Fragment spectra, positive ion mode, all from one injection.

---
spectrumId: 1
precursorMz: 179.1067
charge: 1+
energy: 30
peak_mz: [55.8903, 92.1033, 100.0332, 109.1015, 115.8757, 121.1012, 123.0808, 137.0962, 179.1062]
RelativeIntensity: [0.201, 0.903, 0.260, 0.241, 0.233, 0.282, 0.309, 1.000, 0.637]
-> The ion is C11H15O2+. Confidence 0.96. tR 227 s.
Structure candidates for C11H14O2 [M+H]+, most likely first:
0.14 spiro[1,3-dioxole-2,4'-tricyclo[5.2.0.02,5]nonane], C1=COC2(CC3C4CCC4CC32)O1
0.86 none of these
Annotated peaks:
179.1062 precursor
137.0962 C9H13O+ loss of C2H2O
123.0808 C8H11O+ loss of C3H4O
121.1012 C9H13+ loss of C2H2O2
109.1015 C8H13+ loss of C3H2O2

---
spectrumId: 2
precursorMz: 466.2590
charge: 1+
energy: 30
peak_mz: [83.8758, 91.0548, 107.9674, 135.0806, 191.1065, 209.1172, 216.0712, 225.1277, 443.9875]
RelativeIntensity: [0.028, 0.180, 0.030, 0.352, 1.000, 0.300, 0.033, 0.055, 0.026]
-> C28H36NO5+; most likely C28H32O5 as [M+NH4]+. No structure assigned. Class: Benzene and substituted derivatives. Confidence 0.93. tR 228 s.
Structure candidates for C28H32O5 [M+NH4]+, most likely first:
0.19 CC(C)(c1ccc(OCC(O)COCc2ccccc2)cc1)c1ccc(OCC2CO2)cc1 (in silico)
0.81 none of these
Annotated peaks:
225.1277 C16H17O+
209.1172 C12H17O3+
191.1065 C12H15O2+
135.0806 C9H11O+
91.0548 C7H7+

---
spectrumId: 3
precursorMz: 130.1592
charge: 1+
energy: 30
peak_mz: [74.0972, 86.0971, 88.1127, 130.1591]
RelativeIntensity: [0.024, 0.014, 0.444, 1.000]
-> The ion is C8H20N+. Class: Organonitrogen compounds. Confidence 1.00. tR 228 s.
Annotated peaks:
130.1591 precursor
88.1127 C5H14N+ loss of C3H6
74.0972 C4H12N+ loss of C4H8

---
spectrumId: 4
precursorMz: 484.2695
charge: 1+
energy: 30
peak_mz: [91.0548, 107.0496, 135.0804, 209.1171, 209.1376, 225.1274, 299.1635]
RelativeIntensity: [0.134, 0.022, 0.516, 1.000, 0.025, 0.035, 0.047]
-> C28H38NO6+; most likely C28H34O6 as [M+NH4]+. No structure assigned. Class: Benzene and substituted derivatives. Confidence 0.99. tR 229 s.
Structure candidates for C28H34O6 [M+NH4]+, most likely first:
0.22 CC(C)(c1ccc(OCC(O)CO)cc1)c1ccc(OCC(O)COCc2ccccc2)cc1 (in silico)
0.78 none of these
Annotated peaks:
209.1171 C12H17O3+
135.0804 C9H11O+
91.0548 C7H7+

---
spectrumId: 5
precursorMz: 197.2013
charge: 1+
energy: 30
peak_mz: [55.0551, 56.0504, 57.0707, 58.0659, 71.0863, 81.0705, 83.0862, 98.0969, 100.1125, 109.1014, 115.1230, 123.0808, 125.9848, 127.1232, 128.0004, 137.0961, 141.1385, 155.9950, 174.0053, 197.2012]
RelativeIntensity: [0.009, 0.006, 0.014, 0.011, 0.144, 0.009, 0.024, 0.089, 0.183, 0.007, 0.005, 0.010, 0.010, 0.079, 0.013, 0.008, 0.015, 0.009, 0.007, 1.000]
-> The ion is C12H25N2+. Confidence 0.99. tR 230 s.
Annotated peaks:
197.2012 precursor
141.1385 C8H17N2+ loss of C4H8
127.1232 C7H15N2+ loss of C5H10
100.1125 C6H14N+ loss of C6H11N
98.0969 C6H12N+ loss of C6H13N
83.0862 C6H11+
81.0705 C6H9+
71.0863 C5H11+
58.0659 C3H8N+
57.0707 C4H9+
55.0551 C4H7+

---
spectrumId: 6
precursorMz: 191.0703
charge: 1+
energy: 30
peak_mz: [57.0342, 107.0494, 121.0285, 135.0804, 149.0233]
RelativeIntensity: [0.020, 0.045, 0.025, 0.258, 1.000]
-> The ion is C11H11O3+. Confidence 0.96. tR 231 s.
Structure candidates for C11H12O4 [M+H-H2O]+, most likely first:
0.13 2-propoxycarbonylbenzoic acid, CCCOC(=O)c1ccccc1C(=O)O
0.87 none of these
Annotated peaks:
149.0233 C8H5O3+ loss of C3H6
135.0804 C9H11O+ loss of C2O2
107.0494 C7H7O+ loss of C4H4O2

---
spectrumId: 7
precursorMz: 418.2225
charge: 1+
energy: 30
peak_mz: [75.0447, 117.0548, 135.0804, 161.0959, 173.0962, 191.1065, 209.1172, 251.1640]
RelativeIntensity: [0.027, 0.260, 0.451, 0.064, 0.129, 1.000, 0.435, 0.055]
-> C23H32NO6+; most likely C23H28O6 as [M+NH4]+. No structure assigned. Class: Benzene and substituted derivatives. Confidence 0.99. tR 231 s.
Structure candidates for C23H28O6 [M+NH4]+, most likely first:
0.48 CC(=O)OCC(O)COc1ccc(C(C)(C)c2ccc(OCC3CO3)cc2)cc1
0.05 CC(=O)OC(CO)COc1ccc(C(C)(C)c2ccc(OCC3CO3)cc2)cc1 (in silico)
0.47 none of these
Annotated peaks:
251.1640 C15H23O3+
209.1172 C12H17O3+
191.1065 C12H15O2+
173.0962 C12H13O+
161.0959 C11H13O+
135.0804 C9H11O+
117.0548 C5H9O3+

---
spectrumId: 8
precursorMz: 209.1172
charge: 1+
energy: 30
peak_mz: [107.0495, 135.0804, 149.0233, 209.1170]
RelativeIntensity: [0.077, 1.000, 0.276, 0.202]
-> The ion is C12H17O3+. Possibly formed in the source. Confidence 0.99. tR 232 s.
Annotated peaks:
209.1170 precursor
135.0804 C9H11O+ loss of C3H6O2
107.0495 C7H7O+

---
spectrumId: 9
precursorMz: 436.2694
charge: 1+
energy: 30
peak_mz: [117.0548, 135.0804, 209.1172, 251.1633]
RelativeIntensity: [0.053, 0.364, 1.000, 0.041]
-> The ion is C24H38NO6+. Class: Benzene and substituted derivatives. Confidence 1.00. tR 233 s.
Annotated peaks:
209.1172 C12H17O3+
135.0804 C9H11O+
117.0548 C5H9O3+

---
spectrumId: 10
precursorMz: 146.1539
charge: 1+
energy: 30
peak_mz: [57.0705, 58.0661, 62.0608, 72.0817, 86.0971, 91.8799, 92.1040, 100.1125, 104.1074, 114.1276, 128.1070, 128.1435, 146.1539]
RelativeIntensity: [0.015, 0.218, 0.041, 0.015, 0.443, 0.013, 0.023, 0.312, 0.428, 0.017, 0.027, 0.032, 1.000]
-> C8H20NO+; most likely C8H19NO as [M+H]+. No structure assigned. Class: Organonitrogen compounds. Confidence 0.90. tR 233 s.
Structure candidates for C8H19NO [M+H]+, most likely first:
0.31 N-ethyl-N-propylpropan-1-amine oxide, CCC[N+]([O-])(CC)CCC
0.06 CCCC[N+](C)([O-])CCC (in silico)
0.63 none of these
Annotated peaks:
146.1539 precursor
128.1435 C8H18N+ loss of H2O
104.1074 C5H14NO+ loss of C3H6
100.1125 C6H14N+ loss of C2H6O
86.0971 C5H12N+ loss of C3H8O
62.0608 C2H8NO+ loss of C6H12
58.0661 C3H8N+ loss of C5H12O

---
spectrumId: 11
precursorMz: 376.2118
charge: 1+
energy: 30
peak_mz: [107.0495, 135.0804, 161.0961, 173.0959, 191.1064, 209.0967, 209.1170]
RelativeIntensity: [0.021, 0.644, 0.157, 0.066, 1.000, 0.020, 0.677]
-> Bisphenol A (2,3-dihydroxypropyl) glycidyl ether, C21H26O5, [M+NH4]+, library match (level 2). SMILES CC(C)(c1ccc(OCC(O)CO)cc1)c1ccc(OCC2CO2)cc1. tR 234 s.
Annotated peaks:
209.1170 C12H17O3+ from *C(C)(C)c1ccc(OCC(O)CO)cc1
191.1064 C12H15O2+ from *C(C)(C)c1ccc(OCC2CO2)cc1
173.0959 C12H13O+
161.0961 C11H13O+
135.0804 C9H11O+

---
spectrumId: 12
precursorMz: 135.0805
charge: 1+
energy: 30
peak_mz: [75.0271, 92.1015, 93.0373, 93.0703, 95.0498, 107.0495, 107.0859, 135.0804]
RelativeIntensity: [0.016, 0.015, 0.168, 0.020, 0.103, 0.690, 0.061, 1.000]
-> The ion is C9H11O+. Class: Phenol ethers. Confidence 1.00. tR 234 s.
Annotated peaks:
135.0804 precursor
107.0859 C8H11+ loss of CO
107.0495 C7H7O+ loss of C2H4
95.0498 C6H7O+ loss of C3H4

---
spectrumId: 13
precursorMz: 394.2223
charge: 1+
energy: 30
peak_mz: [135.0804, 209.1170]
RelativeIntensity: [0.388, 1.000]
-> Best structure, with high confidence: Bisphenol A bis(2,3-dihydroxypropyl) ether, CC(C)(c1ccc(OCC(O)CO)cc1)c1ccc(OCC(O)CO)cc1 (C21H28O6, [M+NH4]+). Class: Benzene and substituted derivatives. Confidence 0.93. tR 235 s.
Structure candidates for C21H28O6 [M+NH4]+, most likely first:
0.93 Bisphenol A bis(2,3-dihydroxypropyl) ether, CC(C)(c1ccc(OCC(O)CO)cc1)c1ccc(OCC(O)CO)cc1
0.07 none of these
Annotated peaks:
209.1170 C12H17O3+ from *C(C)(C)c1ccc(OCC(O)CO)cc1
135.0804 C9H11O+

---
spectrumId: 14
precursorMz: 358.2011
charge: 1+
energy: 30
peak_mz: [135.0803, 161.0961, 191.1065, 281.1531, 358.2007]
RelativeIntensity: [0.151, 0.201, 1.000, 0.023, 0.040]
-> The ion is C21H28NO4+. Confidence 1.00. tR 235 s.
Annotated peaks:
358.2007 precursor
191.1065 C12H15O2+
161.0961 C11H13O+
135.0803 C9H11O+

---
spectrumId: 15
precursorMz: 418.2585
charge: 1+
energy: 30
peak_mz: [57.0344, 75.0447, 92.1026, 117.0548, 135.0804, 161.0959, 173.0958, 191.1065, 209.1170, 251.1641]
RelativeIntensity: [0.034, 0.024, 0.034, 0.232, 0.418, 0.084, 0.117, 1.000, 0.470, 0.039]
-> The ion is C24H36NO5+. Class: Benzene and substituted derivatives. Confidence 1.00. tR 237 s.
Annotated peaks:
209.1170 C12H17O3+
191.1065 C12H15O2+
173.0958 C12H13O+
161.0959 C11H13O+
135.0804 C9H11O+
117.0548 C5H9O3+

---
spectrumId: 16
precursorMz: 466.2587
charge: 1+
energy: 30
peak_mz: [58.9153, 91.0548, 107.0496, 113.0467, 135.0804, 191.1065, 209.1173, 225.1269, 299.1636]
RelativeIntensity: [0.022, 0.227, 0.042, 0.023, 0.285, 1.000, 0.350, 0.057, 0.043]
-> C28H36NO5+; most likely C28H32O5 as [M+NH4]+. No structure assigned. Class: Benzene and substituted derivatives. Confidence 0.93. tR 237 s.
Structure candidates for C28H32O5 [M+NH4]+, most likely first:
0.19 CC(C)(c1ccc(OCC(O)COCc2ccccc2)cc1)c1ccc(OCC2CO2)cc1 (in silico)
0.81 none of these
Annotated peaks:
209.1173 C12H17O3+
191.1065 C12H15O2+
135.0804 C9H11O+
107.0496 C7H7O+
91.0548 C7H7+

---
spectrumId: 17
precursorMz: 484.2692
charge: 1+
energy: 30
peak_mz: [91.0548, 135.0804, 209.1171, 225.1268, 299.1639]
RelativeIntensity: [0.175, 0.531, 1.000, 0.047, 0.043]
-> C28H38NO6+; most likely C28H34O6 as [M+NH4]+. No structure assigned. Class: Benzene and substituted derivatives. Confidence 0.99. tR 238 s.
Structure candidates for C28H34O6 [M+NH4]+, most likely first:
0.22 CC(C)(c1ccc(OCC(O)CO)cc1)c1ccc(OCC(O)COCc2ccccc2)cc1 (in silico)
0.78 none of these
Annotated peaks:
299.1639 C19H23O3+
209.1171 C12H17O3+
135.0804 C9H11O+
91.0548 C7H7+

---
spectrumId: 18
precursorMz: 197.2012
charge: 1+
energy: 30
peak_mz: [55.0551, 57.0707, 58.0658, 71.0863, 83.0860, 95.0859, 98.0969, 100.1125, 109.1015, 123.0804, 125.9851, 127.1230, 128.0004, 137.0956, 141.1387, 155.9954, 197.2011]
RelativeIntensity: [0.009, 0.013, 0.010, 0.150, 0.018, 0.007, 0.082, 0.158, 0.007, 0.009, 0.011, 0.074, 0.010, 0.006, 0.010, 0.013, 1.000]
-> The ion is C12H25N2+. Confidence 0.99. tR 239 s.
Annotated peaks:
197.2011 precursor
141.1387 C8H17N2+ loss of C4H8
127.1230 C7H15N2+ loss of C5H10
109.1015 C8H13+ loss of C4H12N2
100.1125 C6H14N+ loss of C6H11N
98.0969 C6H12N+ loss of C6H13N
95.0859 C7H11+
83.0860 C6H11+
71.0863 C5H11+
58.0658 C3H8N+
57.0707 C4H9+
55.0551 C4H7+

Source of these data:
Source: Homo sapiens
MS platform: Thermo Q Exactive Orbitrap
Study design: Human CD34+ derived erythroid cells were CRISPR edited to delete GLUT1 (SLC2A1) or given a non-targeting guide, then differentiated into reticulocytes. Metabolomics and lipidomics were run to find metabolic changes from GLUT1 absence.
Sample metadata: method: lipidomics, positive mode; material: cultured CD34+-derived reticulocytes; extract: MeOH:MeCN:H2O (5:3:2)
Project: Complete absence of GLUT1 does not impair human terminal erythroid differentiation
